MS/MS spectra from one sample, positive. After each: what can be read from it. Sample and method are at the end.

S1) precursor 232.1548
232.1570 (999), 215.1061 (159), 205.0363 (128), 203.0345 (117), 201.9672 (124), 194.8701 (155), 194.0119 (124), 190.0005 (117), 174.0813 (284), 173.0807 (315, C8H13O4+), 161.9553 (163), 155.0686 (136), 154.0725 (132), 153.0507 (124), 146.9366 (148), 144.1016 (113, C7H14NO2+), 133.0144 (117), 132.9850 (128), 112.9930 (128), 102.9699 (128), 85.0278 (505, C4H5O2+), 84.9625 (155)
Interpretation: acylcarnitine; CAR 4:0; C11H21NO4; [M+H]+. RT 106 s.

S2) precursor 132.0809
132.0804 (999, C9H10N+ (precursor)), 117.0569 (130, C8H7N+•), 115.0539 (114, C9H7+), 113.9582 (58), 108.0401 (37), 105.1069 (20), 105.0667 (28), 100.0206 (20), 99.0071 (28), 86.0637 (41)
Interpretation: The ion is C9H10N+. Estimated probability 1.00. RT 113 s.

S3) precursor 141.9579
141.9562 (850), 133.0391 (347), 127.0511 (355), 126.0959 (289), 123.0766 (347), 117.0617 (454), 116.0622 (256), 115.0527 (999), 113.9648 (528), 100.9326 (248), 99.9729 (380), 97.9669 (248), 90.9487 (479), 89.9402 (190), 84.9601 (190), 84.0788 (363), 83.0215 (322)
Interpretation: No confident match or formula. RT 114 s.

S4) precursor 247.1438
247.1399 (296), 232.0786 (112), 231.0699 (179), 213.1492 (91), 201.1230 (155), 189.1143 (117, C12H15NO+•), 189.0736 (170), 188.0700 (999, C11H10NO2+), 187.1027 (163), 170.0542 (93), 146.0598 (599, C9H8NO+), 145.0541 (99), 144.0552 (88), 143.0699 (208), 135.0464 (88), 132.0741 (109), 125.0554 (101), 118.0645 (176, C8H8N+), 95.0468 (88), 87.0323 (128), 86.0335 (125), 85.0298 (186)
Interpretation: The ion is C14H19N2O2+. Estimated probability 0.99. RT 115 s.

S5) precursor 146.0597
146.0602 (999, C9H8NO+ (precursor)), 119.0701 (18), 118.0648 (600, C8H8N+), 117.0563 (56), 91.0547 (45, C7H7+), 84.9581 (27)
Interpretation: The ion is C9H8NO+. Possibly formed in the source. Estimated probability 1.00. RT 116 s.

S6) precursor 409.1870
206.1015 (123), 205.0969 (999, C11H13N2O2+), 189.0739 (114), 188.0703 (971, C11H10NO2+), 159.0905 (31), 147.0618 (68), 146.0591 (163, C9H8NO+), 144.0795 (77, C10H10N+), 132.0798 (44, C9H10N+), 118.0648 (61, C8H8N+)
Interpretation: The ion is C22H25N4O4+. Likely class: Indoles and derivatives. Estimated probability 0.99. RT 117 s.

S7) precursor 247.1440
244.0472 (88), 232.0246 (73), 225.9801 (61), 225.0672 (80), 225.0233 (90), 223.0754 (88), 207.0319 (84), 190.0727 (134), 189.0741 (103), 189.0471 (67), 188.0700 (999, C11H10NO2+), 185.0232 (88), 181.0667 (92), 170.0705 (88), 147.0644 (63), 146.0601 (612, C9H8NO+), 140.0659 (71), 135.0439 (75, C8H7O2+), 118.0654 (220, C8H8N+), 100.9881 (65), 85.0268 (140), 84.0806 (69, C5H10N+)
Interpretation: The ion is C14H19N2O2+. Estimated probability 0.99. RT 122 s.

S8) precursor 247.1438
231.0747 (86), 214.9180 (97), 189.0750 (230), 188.0709 (999, C11H10NO2+), 187.1017 (123), 187.0869 (88, C11H11N2O+), 185.9870 (90), 156.0636 (81), 149.0369 (93), 147.0576 (90), 146.0611 (519), 144.1009 (79, C7H14NO2+), 144.0803 (234, C10H10N+), 143.0701 (246), 140.9844 (107), 137.0103 (79), 129.0513 (132), 119.0693 (74), 118.0644 (371, C8H8N+), 115.0515 (79), 88.9701 (76), 85.0283 (329, C4H5O2+)
Interpretation: The ion is C14H19N2O2+. Estimated probability 0.99. RT 124 s.

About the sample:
Species: Homo sapiens
Instrument: maXis 4G
Preparation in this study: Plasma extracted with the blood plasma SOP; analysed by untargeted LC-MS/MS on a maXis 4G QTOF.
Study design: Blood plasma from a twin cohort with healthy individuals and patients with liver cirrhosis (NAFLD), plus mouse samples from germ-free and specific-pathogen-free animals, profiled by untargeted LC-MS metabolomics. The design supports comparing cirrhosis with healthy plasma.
Clinical group: healthy
Material: blood plasma
Data set: Nobel twin study blood plasma
Repository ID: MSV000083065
